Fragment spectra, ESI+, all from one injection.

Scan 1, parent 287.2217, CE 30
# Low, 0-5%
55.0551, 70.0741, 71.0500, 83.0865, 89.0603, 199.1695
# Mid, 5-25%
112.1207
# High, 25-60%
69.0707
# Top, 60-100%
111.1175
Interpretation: Level 2: 2,2,4-Trimethyl-1,3-pentadienol diisobutyrate | C16H30O4 | [M+H]+ | CC(C)C(=O)OCC(C)(C)C(OC(=O)C(C)C)C(C)C. Class: Organic acids and derivatives / Carboxylic acids and derivatives. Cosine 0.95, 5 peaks. tR 31.0 min.

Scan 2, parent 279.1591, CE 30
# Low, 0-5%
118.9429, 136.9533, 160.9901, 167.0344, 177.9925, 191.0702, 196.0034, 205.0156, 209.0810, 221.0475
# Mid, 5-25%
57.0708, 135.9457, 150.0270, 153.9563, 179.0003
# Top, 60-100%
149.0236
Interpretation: C16H23O4+; most likely C16H22O4 as [M+H]+. No structure assigned. Likely class: Benzene and substituted derivatives. (p = 1.00). tR 31.7 min.
Candidates for C16H22O4 [M+H]+, with the chance of each: Dibutyl phthalate, CCCCOC(=O)c1ccccc1C(=O)OCCCC, p=0.30; Diisobutyl phthalate, CC(C)COC(=O)c1ccccc1C(=O)OCC(C)C, p=0.09; something else, p=0.61

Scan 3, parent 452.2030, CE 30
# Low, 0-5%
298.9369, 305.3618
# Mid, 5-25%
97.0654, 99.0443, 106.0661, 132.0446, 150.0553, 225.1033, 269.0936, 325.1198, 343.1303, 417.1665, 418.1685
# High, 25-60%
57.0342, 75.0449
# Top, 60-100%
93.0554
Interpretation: Main product ions: 93.0554 C3H9O3+, 75.0449 C3H7O2+, 57.0342 C3H5O+. C21H30N3O8+; most likely C21H26N2O8 as [M+NH4]+. No structure assigned. Likely class: Benzene and substituted derivatives. (p = 0.94). tR 30.8 min.
Candidates for C21H26N2O8 [M+NH4]+, with the chance of each: O=C(Nc1ccc(Cc2ccc(NC(=O)OCC(O)CO)cc2)cc1)OCC(O)CO (in silico), p=0.21; O=C(Nc1ccc(Cc2ccc(NC(=O)OC(CO)CO)cc2)cc1)OC(CO)CO, p=0.06; something else, p=0.73

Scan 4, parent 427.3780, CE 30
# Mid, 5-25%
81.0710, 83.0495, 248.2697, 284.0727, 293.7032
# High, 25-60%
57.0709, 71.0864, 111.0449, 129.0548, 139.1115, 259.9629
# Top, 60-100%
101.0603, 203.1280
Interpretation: C26H51O4+; most likely C26H50O4 as [M+H]+. No structure assigned. Likely class: Fatty Acyls. (p = 0.94). tR 31.6 min.

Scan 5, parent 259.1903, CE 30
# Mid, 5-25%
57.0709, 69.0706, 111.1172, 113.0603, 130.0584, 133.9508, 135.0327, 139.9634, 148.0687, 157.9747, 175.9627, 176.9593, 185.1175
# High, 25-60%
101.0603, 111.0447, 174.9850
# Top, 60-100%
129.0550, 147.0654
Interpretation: C14H27O4+; most likely C14H26O4 as [M+H]+. No structure assigned. Likely class: Fatty Acyls. (p = 0.98). tR 31.6 min.
Candidates for C14H26O4 [M+H]+, with the chance of each: Diisobutyl adipate, CC(C)COC(=O)CCCCC(=O)OCC(C)C, p=0.49; dibutyladipate, CCCCOC(=O)CCCCC(=O)OCCCC, p=0.13; something else, p=0.38

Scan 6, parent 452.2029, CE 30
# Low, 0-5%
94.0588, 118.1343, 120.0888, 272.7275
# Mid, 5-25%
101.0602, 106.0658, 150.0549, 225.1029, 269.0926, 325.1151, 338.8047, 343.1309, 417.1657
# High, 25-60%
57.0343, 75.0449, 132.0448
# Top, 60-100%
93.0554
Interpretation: C21H30N3O8+; most likely C21H26N2O8 as [M+NH4]+. No structure assigned. Likely class: Benzene and substituted derivatives. (p = 0.94). tR 31.6 min.
Candidates for C21H26N2O8 [M+NH4]+, with the chance of each: O=C(Nc1ccc(Cc2ccc(NC(=O)OCC(O)CO)cc2)cc1)OCC(O)CO (in silico), p=0.21; O=C(Nc1ccc(Cc2ccc(NC(=O)OC(CO)CO)cc2)cc1)OC(CO)CO, p=0.06; something else, p=0.73

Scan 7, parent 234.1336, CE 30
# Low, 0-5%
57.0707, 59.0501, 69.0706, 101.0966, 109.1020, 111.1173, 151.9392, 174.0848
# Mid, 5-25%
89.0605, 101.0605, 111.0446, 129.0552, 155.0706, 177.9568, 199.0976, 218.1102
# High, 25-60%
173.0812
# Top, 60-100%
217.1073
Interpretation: Ion formula C10H20NO5+; adduct and structure open. (p = 1.00). tR 31.4 min.

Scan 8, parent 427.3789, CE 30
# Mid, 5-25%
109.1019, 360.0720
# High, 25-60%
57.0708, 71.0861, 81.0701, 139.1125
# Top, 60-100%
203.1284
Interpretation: C26H51O4+; most likely C26H50O4 as [M+H]+. No structure assigned. Likely class: Fatty Acyls. (p = 0.96). tR 30.8 min.
Candidates for C26H50O4 [M+H]+, with the chance of each: bis (2ethylhexyl) sebacate, CCCCC(CC)COC(=O)CCCCCCCCC(=O)OCC(CC)CCCC, p=0.30; Dioctyl sebacate, CCCCCCCCOC(=O)CCCCCCCCC(=O)OCCCCCCCC, p=0.15; bis(6-methylheptyl) decanedioate, CC(C)CCCCCOC(=O)CCCCCCCCC(=O)OCCCCCC(C)C, p=0.05; bis(2,2,4-trimethylpentyl) decanedioate, CC(C)CC(C)(C)COC(=O)CCCCCCCCC(=O)OCC(C)(C)CC(C)C, p=0.03; something else, p=0.47

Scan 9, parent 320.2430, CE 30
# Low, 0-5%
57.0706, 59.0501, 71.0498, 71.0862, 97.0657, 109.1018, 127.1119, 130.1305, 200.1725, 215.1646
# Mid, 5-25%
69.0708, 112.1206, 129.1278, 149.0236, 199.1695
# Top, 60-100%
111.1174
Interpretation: Main product ions: 111.1174 C8H15+, 69.0708 C5H9+. C16H34NO5+; most likely C16H30O5 as [M+NH4]+. No structure assigned. (p = 0.96). tR 30.9 min.

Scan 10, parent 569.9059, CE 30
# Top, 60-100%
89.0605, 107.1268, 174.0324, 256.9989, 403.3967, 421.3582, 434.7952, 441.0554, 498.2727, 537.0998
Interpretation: Unassigned. tR 31.0 min.

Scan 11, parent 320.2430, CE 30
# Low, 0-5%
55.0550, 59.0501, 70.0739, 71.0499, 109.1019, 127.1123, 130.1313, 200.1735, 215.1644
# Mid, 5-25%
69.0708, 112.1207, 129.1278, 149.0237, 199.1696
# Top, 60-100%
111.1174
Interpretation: C16H34NO5+; most likely C16H30O5 as [M+NH4]+. No structure assigned. (p = 0.96). tR 31.4 min.

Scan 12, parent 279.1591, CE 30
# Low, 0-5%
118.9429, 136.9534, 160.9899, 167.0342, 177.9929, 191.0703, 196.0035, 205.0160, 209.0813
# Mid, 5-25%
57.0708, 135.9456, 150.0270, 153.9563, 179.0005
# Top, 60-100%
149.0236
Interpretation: Assigned ions: 149.0236 C8H5O3+, 57.0708 C4H9+. C16H23O4+; most likely C16H22O4 as [M+H]+. No structure assigned. Likely class: Benzene and substituted derivatives. (p = 1.00). tR 31.1 min.
Candidates for C16H22O4 [M+H]+, with the chance of each: Dibutyl phthalate, CCCCOC(=O)c1ccccc1C(=O)OCCCC, p=0.30; Diisobutyl phthalate, CC(C)COC(=O)c1ccccc1C(=O)OCC(C)C, p=0.09; something else, p=0.61

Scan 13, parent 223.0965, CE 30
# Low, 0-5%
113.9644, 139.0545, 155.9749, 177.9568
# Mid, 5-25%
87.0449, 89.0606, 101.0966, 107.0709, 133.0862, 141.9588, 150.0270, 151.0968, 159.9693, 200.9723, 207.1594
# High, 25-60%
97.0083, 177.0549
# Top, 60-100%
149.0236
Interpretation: Ion formula C12H15O4+; adduct and structure open. Likely class: Benzene and substituted derivatives. (p = 1.00). tR 31.0 min.
Candidates for C12H14O4 [M+H]+, with the chance of each: Diethyl phthalate, CCOC(=O)c1ccccc1C(=O)OCC, p=0.36; something else, p=0.64

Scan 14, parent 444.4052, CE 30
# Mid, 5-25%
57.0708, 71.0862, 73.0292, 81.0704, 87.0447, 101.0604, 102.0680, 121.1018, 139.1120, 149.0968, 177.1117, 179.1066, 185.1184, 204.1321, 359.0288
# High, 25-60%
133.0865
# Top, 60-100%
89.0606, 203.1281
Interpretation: Fragment formulas: 203.1281 C10H19O4+, 139.1120 C9H15O+, 121.1018 C9H13+, 73.0292 C3H5O2+, 71.0862 C5H11+, 57.0708 C4H9+. C26H54NO4+; most likely C26H50O4 as [M+NH4]+. No structure assigned. Likely class: Fatty Acyls. (p = 0.97). tR 31.5 min.
Candidates for C26H50O4 [M+NH4]+, with the chance of each: Dioctyl sebacate, CCCCCCCCOC(=O)CCCCCCCCC(=O)OCCCCCCCC, p=0.25; bis (2ethylhexyl) sebacate, CCCCC(CC)COC(=O)CCCCCCCCC(=O)OCC(CC)CCCC, p=0.11; bis(6-methylheptyl) decanedioate, CC(C)CCCCCOC(=O)CCCCCCCCC(=O)OCCCCCC(C)C, p=0.07; something else, p=0.57

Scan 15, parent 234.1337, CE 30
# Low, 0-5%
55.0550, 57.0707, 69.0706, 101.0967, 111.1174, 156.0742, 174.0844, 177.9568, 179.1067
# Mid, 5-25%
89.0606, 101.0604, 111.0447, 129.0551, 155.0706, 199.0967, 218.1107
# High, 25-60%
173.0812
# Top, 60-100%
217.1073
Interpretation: Fragment formulas: 217.1073 C10H17O5+, 173.0812 C8H13O4+, 155.0706 C8H11O3+, 129.0551 C6H9O3+, 111.0447 C6H7O2+, 101.0604 C5H9O2+. Ion formula C10H20NO5+; adduct and structure open. (p = 1.00). tR 31.1 min.

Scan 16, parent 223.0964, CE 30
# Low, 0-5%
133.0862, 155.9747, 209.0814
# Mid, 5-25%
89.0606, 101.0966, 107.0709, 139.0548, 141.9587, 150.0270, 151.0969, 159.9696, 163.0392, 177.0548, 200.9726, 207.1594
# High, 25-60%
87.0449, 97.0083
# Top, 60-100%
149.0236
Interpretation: Fragments: 149.0236 C8H5O3+, 87.0449 C4H7O2+. Ion formula C12H15O4+; adduct and structure open. (p = 0.99). tR 31.3 min.
Candidates for C12H14O4 [M+H]+, with the chance of each: Diethyl phthalate, CCOC(=O)c1ccccc1C(=O)OCC, p=0.26; Monobutyl phthalate, CCCCOC(=O)c1ccccc1C(=O)O, p=0.04; something else, p=0.70

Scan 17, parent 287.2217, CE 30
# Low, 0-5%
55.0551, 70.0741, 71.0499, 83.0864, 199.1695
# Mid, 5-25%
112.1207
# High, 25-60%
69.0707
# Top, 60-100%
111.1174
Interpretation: Fragments: 111.1174 C8H15+, 69.0707 C5H9+. Best structure, with high confidence: 2,2,4-Trimethyl-1,3-pentadienol diisobutyrate, CC(C)C(=O)OCC(C)(C)C(OC(=O)C(C)C)C(C)C (C16H30O4, [M+H]+). Likely class: Carboxylic acids and derivatives. (p = 0.93). tR 31.6 min.
Candidates for C16H30O4 [M+H]+, with the chance of each: 2,2,4-Trimethyl-1,3-pentadienol diisobutyrate, CC(C)C(=O)OCC(C)(C)C(OC(=O)C(C)C)C(C)C, p=0.93; something else, p=0.07

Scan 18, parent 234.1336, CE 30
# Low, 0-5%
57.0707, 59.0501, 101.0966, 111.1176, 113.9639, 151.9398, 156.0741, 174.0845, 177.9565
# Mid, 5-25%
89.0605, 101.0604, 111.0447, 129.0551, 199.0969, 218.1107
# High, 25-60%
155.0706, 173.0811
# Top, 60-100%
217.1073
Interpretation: Main product ions: 217.1073 C10H17O5+, 173.0811 C8H13O4+, 155.0706 C8H11O3+. Ion formula C10H20NO5+; adduct and structure open. (p = 1.00). tR 30.8 min.

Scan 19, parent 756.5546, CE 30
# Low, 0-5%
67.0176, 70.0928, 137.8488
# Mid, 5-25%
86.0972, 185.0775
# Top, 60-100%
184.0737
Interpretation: Fragments are those of a phosphatidylcholine. Mass fits PC 34:3, C42H78NO8P, as [M+H]+. tR 31.1 min.

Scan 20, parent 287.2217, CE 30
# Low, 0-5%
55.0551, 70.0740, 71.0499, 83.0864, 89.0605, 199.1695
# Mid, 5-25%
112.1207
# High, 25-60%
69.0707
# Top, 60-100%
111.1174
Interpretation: [M+H]+, C16H30O4, CC(C)C(=O)OCC(C)(C)C(OC(=O)C(C)C)C(C)C, 2,2,4-Trimethyl-1,3-pentadienol diisobutyrate [level 2]. Belongs to Organic acids and derivatives > Carboxylic acids and derivatives. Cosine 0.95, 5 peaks. tR 30.7 min.

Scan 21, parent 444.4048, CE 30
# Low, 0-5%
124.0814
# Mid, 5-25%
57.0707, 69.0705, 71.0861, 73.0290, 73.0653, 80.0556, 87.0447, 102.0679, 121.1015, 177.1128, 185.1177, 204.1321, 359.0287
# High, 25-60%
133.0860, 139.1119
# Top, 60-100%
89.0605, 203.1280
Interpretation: Main product ions: 203.1280 C10H19O4+, 139.1119 C9H15O+, 121.1015 C9H13+, 71.0861 C5H11+. C26H54NO4+; most likely C26H50O4 as [M+NH4]+. No structure assigned. Likely class: Fatty Acyls. (p = 0.99). tR 30.9 min.
Candidates for C26H50O4 [M+NH4]+, with the chance of each: Dioctyl sebacate, CCCCCCCCOC(=O)CCCCCCCCC(=O)OCCCCCCCC, p=0.25; bis (2ethylhexyl) sebacate, CCCCC(CC)COC(=O)CCCCCCCCC(=O)OCC(CC)CCCC, p=0.11; bis(6-methylheptyl) decanedioate, CC(C)CCCCCOC(=O)CCCCCCCCC(=O)OCCCCCC(C)C, p=0.07; something else, p=0.57

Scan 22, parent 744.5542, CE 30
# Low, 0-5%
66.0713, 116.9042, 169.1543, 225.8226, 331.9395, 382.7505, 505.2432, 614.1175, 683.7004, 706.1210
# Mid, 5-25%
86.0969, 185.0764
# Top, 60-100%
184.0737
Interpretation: Peaks explained: 184.0737 C5H15NO4P+, 86.0969 C5H12N+. Ion formula C41H79NO8P+; adduct and structure open. Likely class: Glycerophospholipids. (p = 1.00). tR 31.6 min.

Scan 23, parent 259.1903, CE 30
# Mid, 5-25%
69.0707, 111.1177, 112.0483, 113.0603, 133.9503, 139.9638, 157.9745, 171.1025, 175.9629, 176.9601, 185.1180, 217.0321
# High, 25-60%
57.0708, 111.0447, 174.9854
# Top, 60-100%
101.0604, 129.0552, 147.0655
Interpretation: Assigned ions: 147.0655 C6H11O4+, 129.0552 C6H9O3+, 111.0447 C6H7O2+, 101.0604 C5H9O2+. C14H27O4+; most likely C14H26O4 as [M+H]+. No structure assigned. Likely class: Fatty Acyls. (p = 0.98). tR 31.0 min.
Candidates for C14H26O4 [M+H]+, with the chance of each: Diisobutyl adipate, CC(C)COC(=O)CCCCC(=O)OCC(C)C, p=0.49; dibutyladipate, CCCCOC(=O)CCCCC(=O)OCCCC, p=0.13; something else, p=0.38

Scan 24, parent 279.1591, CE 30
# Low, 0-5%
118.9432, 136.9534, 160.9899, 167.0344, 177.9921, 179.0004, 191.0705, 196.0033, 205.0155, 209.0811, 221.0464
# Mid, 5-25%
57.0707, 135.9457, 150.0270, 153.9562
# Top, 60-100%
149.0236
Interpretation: Fragments: 149.0236 C8H5O3+, 57.0707 C4H9+. C16H23O4+; most likely C16H22O4 as [M+H]+. No structure assigned. Likely class: Benzene and substituted derivatives. (p = 1.00). tR 30.8 min.
Candidates for C16H22O4 [M+H]+, with the chance of each: Dibutyl phthalate, CCCCOC(=O)c1ccccc1C(=O)OCCCC, p=0.30; Diisobutyl phthalate, CC(C)COC(=O)c1ccccc1C(=O)OCC(C)C, p=0.09; something else, p=0.61

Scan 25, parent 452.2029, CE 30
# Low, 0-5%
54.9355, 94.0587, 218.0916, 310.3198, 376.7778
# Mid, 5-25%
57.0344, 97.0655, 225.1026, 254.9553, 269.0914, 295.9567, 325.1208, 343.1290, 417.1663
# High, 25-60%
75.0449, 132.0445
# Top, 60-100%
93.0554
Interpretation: Main product ions: 93.0554 C3H9O3+, 75.0449 C3H7O2+. C21H30N3O8+; most likely C21H26N2O8 as [M+NH4]+. No structure assigned. Likely class: Benzene and substituted derivatives. (p = 0.93). tR 31.1 min.
Candidates for C21H26N2O8 [M+NH4]+, with the chance of each: O=C(Nc1ccc(Cc2ccc(NC(=O)OCC(O)CO)cc2)cc1)OCC(O)CO (in silico), p=0.21; O=C(Nc1ccc(Cc2ccc(NC(=O)OC(CO)CO)cc2)cc1)OC(CO)CO, p=0.06; something else, p=0.73

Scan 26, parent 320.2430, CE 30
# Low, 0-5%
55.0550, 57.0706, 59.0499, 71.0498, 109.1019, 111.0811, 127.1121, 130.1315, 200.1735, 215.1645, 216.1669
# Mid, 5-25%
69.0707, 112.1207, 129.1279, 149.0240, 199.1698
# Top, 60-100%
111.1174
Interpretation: C16H34NO5+; most likely C16H30O5 as [M+NH4]+. No structure assigned. (p = 0.96). tR 31.2 min.

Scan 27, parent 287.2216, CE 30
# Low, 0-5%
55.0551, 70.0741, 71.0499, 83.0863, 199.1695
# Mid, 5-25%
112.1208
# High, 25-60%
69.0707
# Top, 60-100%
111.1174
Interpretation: Peaks explained: 111.1174 C8H15+, 69.0707 C5H9+. Best structure, with high confidence: 2,2,4-Trimethyl-1,3-pentadienol diisobutyrate, CC(C)C(=O)OCC(C)(C)C(OC(=O)C(C)C)C(C)C (C16H30O4, [M+H]+). Likely class: Carboxylic acids and derivatives. (p = 0.93). tR 31.3 min.
Candidates for C16H30O4 [M+H]+, with the chance of each: 2,2,4-Trimethyl-1,3-pentadienol diisobutyrate, CC(C)C(=O)OCC(C)(C)C(OC(=O)C(C)C)C(C)C, p=0.93; something else, p=0.07

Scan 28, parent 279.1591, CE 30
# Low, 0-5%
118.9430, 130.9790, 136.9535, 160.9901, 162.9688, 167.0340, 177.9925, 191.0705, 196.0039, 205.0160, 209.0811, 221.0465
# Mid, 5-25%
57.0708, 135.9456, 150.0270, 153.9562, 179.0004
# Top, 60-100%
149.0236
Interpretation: C16H23O4+; most likely C16H22O4 as [M+H]+. No structure assigned. Likely class: Benzene and substituted derivatives. (p = 1.00). tR 31.4 min.
Candidates for C16H22O4 [M+H]+, with the chance of each: Dibutyl phthalate, CCCCOC(=O)c1ccccc1C(=O)OCCCC, p=0.30; Diisobutyl phthalate, CC(C)COC(=O)c1ccccc1C(=O)OCC(C)C, p=0.09; something else, p=0.61

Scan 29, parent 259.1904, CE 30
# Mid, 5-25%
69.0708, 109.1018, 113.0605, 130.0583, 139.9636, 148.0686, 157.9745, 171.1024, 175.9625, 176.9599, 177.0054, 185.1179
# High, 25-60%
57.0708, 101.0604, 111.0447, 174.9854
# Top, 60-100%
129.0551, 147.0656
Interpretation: C14H27O4+; most likely C14H26O4 as [M+H]+. No structure assigned. Likely class: Fatty Acyls. (p = 0.98). tR 31.3 min.
Candidates for C14H26O4 [M+H]+, with the chance of each: Diisobutyl adipate, CC(C)COC(=O)CCCCC(=O)OCC(C)C, p=0.49; dibutyladipate, CCCCOC(=O)CCCCC(=O)OCCCC, p=0.13; something else, p=0.38

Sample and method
Study organism: Reticulitermes speratus
MS platform: Q Exactive
This injection: organism: Reticulitermes speratus; tissue: Queen food; isolate: QF_MT552
Repository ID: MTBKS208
